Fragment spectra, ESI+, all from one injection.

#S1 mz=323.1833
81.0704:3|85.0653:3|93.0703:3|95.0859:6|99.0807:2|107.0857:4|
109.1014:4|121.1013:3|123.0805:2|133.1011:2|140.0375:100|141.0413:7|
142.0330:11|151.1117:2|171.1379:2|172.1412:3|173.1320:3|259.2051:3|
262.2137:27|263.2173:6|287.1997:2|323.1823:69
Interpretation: Unassigned. tR 4.5 min.

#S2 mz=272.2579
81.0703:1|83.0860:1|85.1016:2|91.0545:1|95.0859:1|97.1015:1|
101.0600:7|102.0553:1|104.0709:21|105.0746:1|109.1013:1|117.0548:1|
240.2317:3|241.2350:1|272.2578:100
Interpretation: Ion formula C16H34NO2+; adduct and structure open. Estimated probability 1.00. tR 4.5 min.
Peak formulas, by exact mass: 81.0703 = C6H9+; 85.1016 = C6H13+; 95.0859 = C7H11+; 101.0600 = C5H9O2+; 104.0709 = C4H10NO2+; 240.2317 = C15H30NO+ (loss of CH4O); 272.2578 = precursor
Possible structures for C16H33NO2 [M+H]+ (probability): 2-(Dodecyldimethylammonio)acetate, CCCCCCCCCCCC[N+](C)(C)CC(=O)[O-], p=0.30; not listed, p=0.70

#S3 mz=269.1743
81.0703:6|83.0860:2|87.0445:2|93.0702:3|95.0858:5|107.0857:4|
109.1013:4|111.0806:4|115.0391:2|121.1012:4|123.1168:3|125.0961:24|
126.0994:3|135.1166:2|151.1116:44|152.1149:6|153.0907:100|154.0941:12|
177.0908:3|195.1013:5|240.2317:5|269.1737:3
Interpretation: Ion formula C15H25O4+; adduct and structure open. Estimated probability 1.00. tR 4.6 min.
Peak formulas, by exact mass: 81.0703 = C6H9+; 95.0858 = C7H11+; 111.0806 = C7H11O+; 125.0961 = C8H13O+; 151.1116 = C10H15O+; 153.0907 = C9H13O2+; 195.1013 = C11H15O3+ (loss of C4H10O); 269.1737 = precursor

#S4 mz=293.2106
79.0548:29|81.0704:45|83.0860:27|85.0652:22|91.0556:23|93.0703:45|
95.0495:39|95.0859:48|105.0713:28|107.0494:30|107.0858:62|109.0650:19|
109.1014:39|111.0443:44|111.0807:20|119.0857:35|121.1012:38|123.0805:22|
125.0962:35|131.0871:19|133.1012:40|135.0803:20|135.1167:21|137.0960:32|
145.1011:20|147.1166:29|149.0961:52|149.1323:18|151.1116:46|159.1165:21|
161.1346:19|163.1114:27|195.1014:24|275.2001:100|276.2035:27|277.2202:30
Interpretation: Not annotated. tR 4.6 min.

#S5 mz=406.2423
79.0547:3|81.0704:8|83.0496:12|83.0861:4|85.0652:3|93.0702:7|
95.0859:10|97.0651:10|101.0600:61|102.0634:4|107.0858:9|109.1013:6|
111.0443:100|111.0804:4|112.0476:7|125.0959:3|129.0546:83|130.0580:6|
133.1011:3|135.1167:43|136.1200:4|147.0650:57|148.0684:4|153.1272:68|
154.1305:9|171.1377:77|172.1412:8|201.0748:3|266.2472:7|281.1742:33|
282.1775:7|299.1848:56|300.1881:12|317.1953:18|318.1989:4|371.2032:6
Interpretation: Likely formula C19H32O8 ([M+NH4]+, ion C19H36NO8+). Estimated probability 0.96. tR 4.6 min.
Peak formulas, by exact mass: 81.0704 = C6H9+; 83.0496 = C5H7O+; 83.0861 = C6H11+; 93.0702 = C7H9+; 95.0859 = C7H11+; 97.0651 = C6H9O+; 101.0600 = C5H9O2+; 107.0858 = C8H11+; 109.1013 = C8H13+; 111.0443 = C6H7O2+; 111.0804 = C7H11O+; 129.0546 = C6H9O3+; 135.1167 = C10H15+; 147.0650 = C6H11O4+; 153.1272 = C10H17O+; 171.1377 = C10H19O2+; 266.2472 = C17H32NO+; 281.1742 = C16H25O4+; 299.1848 = C16H27O5+; 317.1953 = C16H29O6+ (loss of C3H7NO2)

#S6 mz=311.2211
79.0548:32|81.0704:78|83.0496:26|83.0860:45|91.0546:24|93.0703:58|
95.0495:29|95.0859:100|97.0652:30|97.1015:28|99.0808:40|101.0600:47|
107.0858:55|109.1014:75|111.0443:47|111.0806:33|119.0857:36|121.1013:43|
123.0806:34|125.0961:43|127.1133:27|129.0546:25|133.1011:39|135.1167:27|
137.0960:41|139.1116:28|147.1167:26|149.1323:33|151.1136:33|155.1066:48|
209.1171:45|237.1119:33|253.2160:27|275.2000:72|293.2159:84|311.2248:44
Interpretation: Ion formula C18H31O4+; adduct and structure open. Estimated probability 1.00. tR 4.6 min.
Peak formulas, by exact mass: 79.0548 = C6H7+; 81.0704 = C6H9+; 83.0496 = C5H7O+; 83.0860 = C6H11+; 91.0546 = C7H7+; 93.0703 = C7H9+; 95.0495 = C6H7O+; 95.0859 = C7H11+; 97.0652 = C6H9O+; 97.1015 = C7H13+; 99.0808 = C6H11O+; 101.0600 = C5H9O2+; 107.0858 = C8H11+; 109.1014 = C8H13+; 111.0443 = C6H7O2+; 111.0806 = C7H11O+; 119.0857 = C9H11+; 121.1013 = C9H13+; 123.0806 = C8H11O+; 125.0961 = C8H13O+; 129.0546 = C6H9O3+; 133.1011 = C10H13+; 135.1167 = C10H15+; 137.0960 = C9H13O+; 139.1116 = C9H15O+; 147.1167 = C11H15+; 149.1323 = C11H17+; 155.1066 = C9H15O2+; 209.1171 = C12H17O3+; 253.2160 = C16H29O2+ (loss of C2H2O2); 275.2000 = C18H27O2+ (loss of 2 H2O); 311.2248 = precursor

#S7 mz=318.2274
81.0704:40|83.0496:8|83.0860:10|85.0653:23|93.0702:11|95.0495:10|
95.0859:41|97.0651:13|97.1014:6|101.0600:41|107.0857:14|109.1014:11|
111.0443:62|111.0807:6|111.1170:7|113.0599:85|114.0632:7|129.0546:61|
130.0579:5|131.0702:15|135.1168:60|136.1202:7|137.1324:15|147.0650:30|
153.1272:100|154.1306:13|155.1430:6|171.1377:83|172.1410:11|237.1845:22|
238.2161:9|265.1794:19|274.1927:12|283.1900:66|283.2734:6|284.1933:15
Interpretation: Likely formula C16H28O5 ([M+NH4]+, ion C16H32NO5+). Estimated probability 0.97. tR 4.7 min.
Peak formulas, by exact mass: 81.0704 = C6H9+; 83.0496 = C5H7O+; 83.0860 = C6H11+; 85.0653 = C5H9O+; 93.0702 = C7H9+; 95.0495 = C6H7O+; 95.0859 = C7H11+; 97.0651 = C6H9O+; 97.1014 = C7H13+; 101.0600 = C5H9O2+; 107.0857 = C8H11+; 109.1014 = C8H13+; 111.0443 = C6H7O2+; 111.0807 = C7H11O+; 111.1170 = C8H15+; 113.0599 = C6H9O2+; 129.0546 = C6H9O3+; 131.0702 = C6H11O3+; 135.1168 = C10H15+; 137.1324 = C10H17+; 147.0650 = C6H11O4+; 153.1272 = C10H17O+; 155.1430 = C10H19O+; 171.1377 = C10H19O2+; 237.1845 = C15H25O2+ (loss of CH7NO3); 238.2161 = C15H28NO+ (loss of CH4O4); 265.1794 = C16H25O3+ (loss of 2 H2O + NH3); 283.1900 = C16H27O4+ (loss of H2O + NH3)

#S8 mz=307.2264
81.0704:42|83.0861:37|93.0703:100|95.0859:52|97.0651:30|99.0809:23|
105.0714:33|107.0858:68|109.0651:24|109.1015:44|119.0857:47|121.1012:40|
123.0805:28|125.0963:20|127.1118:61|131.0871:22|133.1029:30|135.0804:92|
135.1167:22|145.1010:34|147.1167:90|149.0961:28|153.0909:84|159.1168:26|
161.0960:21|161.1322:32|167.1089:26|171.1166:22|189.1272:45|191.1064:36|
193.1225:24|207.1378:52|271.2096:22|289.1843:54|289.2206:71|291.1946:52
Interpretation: Likely formula C19H30O3 ([M+H]+, ion C19H31O3+). Estimated probability 0.80. tR 4.7 min.
Peak formulas, by exact mass: 81.0704 = C6H9+; 83.0861 = C6H11+; 93.0703 = C7H9+; 95.0859 = C7H11+; 97.0651 = C6H9O+; 99.0809 = C6H11O+; 107.0858 = C8H11+; 109.0651 = C7H9O+; 109.1015 = C8H13+; 119.0857 = C9H11+; 121.1012 = C9H13+; 123.0805 = C8H11O+; 125.0963 = C8H13O+; 127.1118 = C8H15O+; 135.0804 = C9H11O+; 135.1167 = C10H15+; 145.1010 = C11H13+; 147.1167 = C11H15+; 149.0961 = C10H13O+; 153.0909 = C9H13O2+; 159.1168 = C12H15+; 161.0960 = C11H13O+; 161.1322 = C12H17+; 189.1272 = C13H17O+; 191.1064 = C12H15O2+; 193.1225 = C12H17O2+; 207.1378 = C13H19O2+

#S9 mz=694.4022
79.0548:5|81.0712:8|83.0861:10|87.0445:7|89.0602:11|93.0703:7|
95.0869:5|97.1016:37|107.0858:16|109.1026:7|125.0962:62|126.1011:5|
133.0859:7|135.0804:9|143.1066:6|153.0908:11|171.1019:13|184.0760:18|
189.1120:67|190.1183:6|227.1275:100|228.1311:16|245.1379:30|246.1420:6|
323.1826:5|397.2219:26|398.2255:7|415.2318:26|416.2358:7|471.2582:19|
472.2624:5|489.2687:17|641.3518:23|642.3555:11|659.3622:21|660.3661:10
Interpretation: Likely formula C33H56O14 ([M+NH4]+, ion C33H60NO14+). Estimated probability 0.95. tR 4.7 min.
Peak formulas, by exact mass: 79.0548 = C6H7+; 83.0861 = C6H11+; 87.0445 = C4H7O2+; 89.0602 = C4H9O2+; 93.0703 = C7H9+; 97.1016 = C7H13+; 107.0858 = C8H11+; 125.0962 = C8H13O+; 133.0859 = C6H13O3+; 135.0804 = C9H11O+; 143.1066 = C8H15O2+; 153.0908 = C9H13O2+; 171.1019 = C9H15O3+; 184.0760 = C12H10NO+; 189.1120 = C9H17O4+; 227.1275 = C12H19O4+; 245.1379 = C12H21O5+; 397.2219 = C21H33O7+; 415.2318 = C21H35O8+; 471.2582 = C24H39O9+; 489.2687 = C24H41O10+; 641.3518 = C33H53O12+ (loss of 2 H2O + NH3); 659.3622 = C33H55O13+ (loss of H2O + NH3)

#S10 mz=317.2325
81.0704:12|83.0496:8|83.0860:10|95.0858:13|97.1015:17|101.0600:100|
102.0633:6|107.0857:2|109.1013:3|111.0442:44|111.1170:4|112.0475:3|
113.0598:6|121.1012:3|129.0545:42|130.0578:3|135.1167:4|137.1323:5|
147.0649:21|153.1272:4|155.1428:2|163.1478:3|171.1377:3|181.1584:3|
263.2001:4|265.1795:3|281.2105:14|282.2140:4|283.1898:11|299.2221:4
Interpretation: Likely formula C17H32O5 ([M+H]+, ion C17H33O5+). Estimated probability 0.95. tR 4.7 min.
Peak formulas, by exact mass: 81.0704 = C6H9+; 83.0496 = C5H7O+; 83.0860 = C6H11+; 95.0858 = C7H11+; 97.1015 = C7H13+; 101.0600 = C5H9O2+; 111.0442 = C6H7O2+; 111.1170 = C8H15+; 113.0598 = C6H9O2+; 129.0545 = C6H9O3+; 137.1323 = C10H17+; 147.0649 = C6H11O4+; 281.2105 = C17H29O3+ (loss of 2 H2O); 283.1898 = C16H27O4+ (loss of CH6O); 299.2221 = C17H31O4+ (loss of H2O)

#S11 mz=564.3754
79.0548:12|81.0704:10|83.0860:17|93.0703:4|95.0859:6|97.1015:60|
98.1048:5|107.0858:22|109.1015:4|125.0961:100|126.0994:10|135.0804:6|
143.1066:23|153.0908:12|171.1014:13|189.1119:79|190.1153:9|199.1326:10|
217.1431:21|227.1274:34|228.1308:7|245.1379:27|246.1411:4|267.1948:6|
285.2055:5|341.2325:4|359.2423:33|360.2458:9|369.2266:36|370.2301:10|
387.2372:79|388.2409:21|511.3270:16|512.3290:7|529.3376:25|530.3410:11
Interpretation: Likely formula C28H50O10 ([M+NH4]+, ion C28H54NO10+). Estimated probability 0.96. tR 4.7 min.
Peak formulas, by exact mass: 79.0548 = C6H7+; 81.0704 = C6H9+; 83.0860 = C6H11+; 93.0703 = C7H9+; 95.0859 = C7H11+; 97.1015 = C7H13+; 107.0858 = C8H11+; 109.1015 = C8H13+; 125.0961 = C8H13O+; 135.0804 = C9H11O+; 143.1066 = C8H15O2+; 153.0908 = C9H13O2+; 171.1014 = C9H15O3+; 189.1119 = C9H17O4+; 199.1326 = C11H19O3+; 217.1431 = C11H21O4+; 227.1274 = C12H19O4+; 245.1379 = C12H21O5+; 285.2055 = C16H29O4+; 341.2325 = C19H33O5+; 359.2423 = C19H35O6+; 387.2372 = C20H35O7+; 511.3270 = C28H47O8+ (loss of 2 H2O + NH3); 529.3376 = C28H49O9+ (loss of H2O + NH3)

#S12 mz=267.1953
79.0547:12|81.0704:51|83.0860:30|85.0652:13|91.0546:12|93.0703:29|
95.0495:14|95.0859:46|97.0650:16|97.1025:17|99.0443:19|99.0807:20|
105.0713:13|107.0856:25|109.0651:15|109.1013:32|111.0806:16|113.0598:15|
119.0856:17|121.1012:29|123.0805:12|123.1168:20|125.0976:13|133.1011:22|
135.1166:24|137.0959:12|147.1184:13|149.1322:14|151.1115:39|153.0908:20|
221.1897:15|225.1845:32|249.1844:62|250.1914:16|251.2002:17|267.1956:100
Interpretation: Likely formula C16H26O3 ([M+H]+, ion C16H27O3+). Estimated probability 0.93. tR 4.7 min.
Peak formulas, by exact mass: 79.0547 = C6H7+; 81.0704 = C6H9+; 83.0860 = C6H11+; 85.0652 = C5H9O+; 91.0546 = C7H7+; 93.0703 = C7H9+; 95.0495 = C6H7O+; 95.0859 = C7H11+; 97.0650 = C6H9O+; 99.0443 = C5H7O2+; 99.0807 = C6H11O+; 107.0856 = C8H11+; 109.0651 = C7H9O+; 109.1013 = C8H13+; 111.0806 = C7H11O+; 113.0598 = C6H9O2+; 119.0856 = C9H11+; 121.1012 = C9H13+; 123.0805 = C8H11O+; 123.1168 = C9H15+; 133.1011 = C10H13+; 135.1166 = C10H15+; 137.0959 = C9H13O+; 149.1322 = C11H17+; 151.1115 = C10H15O+; 153.0908 = C9H13O2+; 221.1897 = C15H25O+ (loss of CH2O2); 225.1845 = C14H25O2+ (loss of C2H2O); 249.1844 = C16H25O2+ (loss of H2O); 267.1956 = precursor

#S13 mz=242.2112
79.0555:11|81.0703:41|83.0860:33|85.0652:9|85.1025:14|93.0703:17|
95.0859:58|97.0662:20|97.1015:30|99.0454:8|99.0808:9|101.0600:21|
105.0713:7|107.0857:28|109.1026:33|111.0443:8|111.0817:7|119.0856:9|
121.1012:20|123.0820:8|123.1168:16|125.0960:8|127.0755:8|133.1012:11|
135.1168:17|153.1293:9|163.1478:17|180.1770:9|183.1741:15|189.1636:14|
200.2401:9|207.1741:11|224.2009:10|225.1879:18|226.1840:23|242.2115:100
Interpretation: Ion formula C14H28NO2+; adduct and structure open. Estimated probability 1.00. tR 4.8 min.
Peak formulas, by exact mass: 81.0703 = C6H9+; 83.0860 = C6H11+; 85.0652 = C5H9O+; 93.0703 = C7H9+; 95.0859 = C7H11+; 97.1015 = C7H13+; 99.0808 = C6H11O+; 101.0600 = C5H9O2+; 107.0857 = C8H11+; 111.0443 = C6H7O2+; 119.0856 = C9H11+; 121.1012 = C9H13+; 123.1168 = C9H15+; 125.0960 = C8H13O+; 127.0755 = C7H11O2+; 133.1012 = C10H13+; 163.1478 = C12H19+ (loss of C2H9NO2); 183.1741 = C12H23O+ (loss of C2H5NO); 189.1636 = C14H21+ (loss of 2 H2O + NH3); 207.1741 = C14H23O+ (loss of H2O + NH3); 224.2009 = C14H26NO+ (loss of H2O); 242.2115 = precursor

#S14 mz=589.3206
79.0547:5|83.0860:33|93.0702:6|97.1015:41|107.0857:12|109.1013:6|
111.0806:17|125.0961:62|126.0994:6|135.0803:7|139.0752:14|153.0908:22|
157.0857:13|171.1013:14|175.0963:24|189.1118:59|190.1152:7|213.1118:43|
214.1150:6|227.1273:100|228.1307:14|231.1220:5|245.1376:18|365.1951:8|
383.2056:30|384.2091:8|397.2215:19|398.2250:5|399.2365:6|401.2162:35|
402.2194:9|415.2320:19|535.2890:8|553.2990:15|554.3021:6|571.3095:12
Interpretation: Ion formula C29H49O12+; adduct and structure open. Estimated probability 1.00. tR 4.8 min.
Peak formulas, by exact mass: 79.0547 = C6H7+; 83.0860 = C6H11+; 93.0702 = C7H9+; 97.1015 = C7H13+; 107.0857 = C8H11+; 109.1013 = C8H13+; 111.0806 = C7H11O+; 125.0961 = C8H13O+; 135.0803 = C9H11O+; 139.0752 = C8H11O2+; 153.0908 = C9H13O2+; 157.0857 = C8H13O3+; 171.1013 = C9H15O3+; 175.0963 = C8H15O4+; 189.1118 = C9H17O4+; 213.1118 = C11H17O4+; 227.1273 = C12H19O4+; 365.1951 = C20H29O6+; 383.2056 = C20H31O7+; 397.2215 = C21H33O7+; 401.2162 = C20H33O8+; 415.2320 = C21H35O8+; 535.2890 = C29H43O9+ (loss of 3 H2O)

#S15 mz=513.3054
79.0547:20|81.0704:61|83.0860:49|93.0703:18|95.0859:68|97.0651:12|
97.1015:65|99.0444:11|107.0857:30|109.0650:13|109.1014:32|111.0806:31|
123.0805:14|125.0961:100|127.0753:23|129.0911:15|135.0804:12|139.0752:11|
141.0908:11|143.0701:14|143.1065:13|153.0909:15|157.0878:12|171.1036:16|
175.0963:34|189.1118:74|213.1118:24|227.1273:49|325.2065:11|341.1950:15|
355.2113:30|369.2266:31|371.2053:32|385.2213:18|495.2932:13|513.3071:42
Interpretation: Level 4: C27H45O9+. tR 4.8 min.
Peak formulas, by exact mass: 79.0547 = C6H7+; 81.0704 = C6H9+; 83.0860 = C6H11+; 93.0703 = C7H9+; 95.0859 = C7H11+; 97.0651 = C6H9O+; 97.1015 = C7H13+; 99.0444 = C5H7O2+; 107.0857 = C8H11+; 109.0650 = C7H9O+; 109.1014 = C8H13+; 111.0806 = C7H11O+; 123.0805 = C8H11O+; 125.0961 = C8H13O+; 127.0753 = C7H11O2+; 129.0911 = C7H13O2+; 135.0804 = C9H11O+; 139.0752 = C8H11O2+; 141.0908 = C8H13O2+; 143.0701 = C7H11O3+; 143.1065 = C8H15O2+; 153.0909 = C9H13O2+; 175.0963 = C8H15O4+; 189.1118 = C9H17O4+; 213.1118 = C11H17O4+; 227.1273 = C12H19O4+; 341.1950 = C18H29O6+; 355.2113 = C19H31O6+; 369.2266 = C20H33O6+; 385.2213 = C20H33O7+; 513.3071 = precursor

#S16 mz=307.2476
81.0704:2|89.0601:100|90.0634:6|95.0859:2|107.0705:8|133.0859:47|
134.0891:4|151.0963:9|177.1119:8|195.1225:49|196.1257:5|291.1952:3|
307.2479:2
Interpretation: Likely formula C16H34O5 ([M+H]+, ion C16H35O5+). Estimated probability 0.98. tR 4.8 min.
Peak formulas, by exact mass: 89.0601 = C4H9O2+; 107.0705 = C4H11O3+; 133.0859 = C6H13O3+; 151.0963 = C6H15O4+; 177.1119 = C8H17O4+; 195.1225 = C8H19O5+; 307.2479 = precursor
Possible structures for C16H34O5 [M+H]+ (probability): CCCCCCCCOCCOCCOCCOCCO, p=0.34; not listed, p=0.66

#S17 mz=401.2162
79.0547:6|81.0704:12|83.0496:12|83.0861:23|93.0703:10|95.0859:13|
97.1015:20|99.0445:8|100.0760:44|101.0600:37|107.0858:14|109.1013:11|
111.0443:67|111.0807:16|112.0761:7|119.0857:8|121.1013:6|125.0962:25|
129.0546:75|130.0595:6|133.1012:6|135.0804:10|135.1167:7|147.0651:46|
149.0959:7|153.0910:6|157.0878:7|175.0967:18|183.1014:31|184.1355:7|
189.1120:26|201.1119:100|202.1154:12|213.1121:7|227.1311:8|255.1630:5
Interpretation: Ion formula C20H33O8+; adduct and structure open. Estimated probability 0.91. tR 4.8 min.
Peak formulas, by exact mass: 79.0547 = C6H7+; 81.0704 = C6H9+; 83.0496 = C5H7O+; 83.0861 = C6H11+; 93.0703 = C7H9+; 95.0859 = C7H11+; 97.1015 = C7H13+; 99.0445 = C5H7O2+; 101.0600 = C5H9O2+; 107.0858 = C8H11+; 109.1013 = C8H13+; 111.0443 = C6H7O2+; 111.0807 = C7H11O+; 119.0857 = C9H11+; 121.1013 = C9H13+; 125.0962 = C8H13O+; 129.0546 = C6H9O3+; 133.1012 = C10H13+; 135.0804 = C9H11O+; 135.1167 = C10H15+; 147.0651 = C6H11O4+; 149.0959 = C10H13O+; 153.0910 = C9H13O2+; 175.0967 = C8H15O4+; 183.1014 = C10H15O3+; 189.1120 = C9H17O4+; 201.1119 = C10H17O4+; 213.1121 = C11H17O4+

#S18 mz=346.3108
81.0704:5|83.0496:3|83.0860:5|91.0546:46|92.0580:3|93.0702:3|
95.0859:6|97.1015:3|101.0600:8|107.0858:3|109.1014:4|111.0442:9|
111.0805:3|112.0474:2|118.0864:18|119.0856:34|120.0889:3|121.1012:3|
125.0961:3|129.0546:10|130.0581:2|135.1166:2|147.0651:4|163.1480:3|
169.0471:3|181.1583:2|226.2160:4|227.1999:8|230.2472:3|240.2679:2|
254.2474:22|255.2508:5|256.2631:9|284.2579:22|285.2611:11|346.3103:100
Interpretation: Ion formula C23H40NO+; adduct and structure open. Estimated probability 0.99. tR 4.8 min.
Peak formulas, by exact mass: 81.0704 = C6H9+; 83.0496 = C5H7O+; 83.0860 = C6H11+; 91.0546 = C7H7+; 93.0702 = C7H9+; 95.0859 = C7H11+; 97.1015 = C7H13+; 107.0858 = C8H11+; 109.1014 = C8H13+; 111.0805 = C7H11O+; 119.0856 = C9H11+; 121.1012 = C9H13+; 125.0961 = C8H13O+; 135.1166 = C10H15+; 163.1480 = C12H19+; 181.1583 = C12H21O+; 226.2160 = C14H28NO+; 254.2474 = C16H32NO+ (loss of C7H8); 256.2631 = C16H34NO+ (loss of C7H6); 346.3103 = precursor

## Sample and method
Source given for the study: environmental samples
MS platform: Q Exactive
Sample: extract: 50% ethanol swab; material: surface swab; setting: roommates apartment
Data set: MS Human Habitat Group 4
Tags: Room, floor, furniture, environment
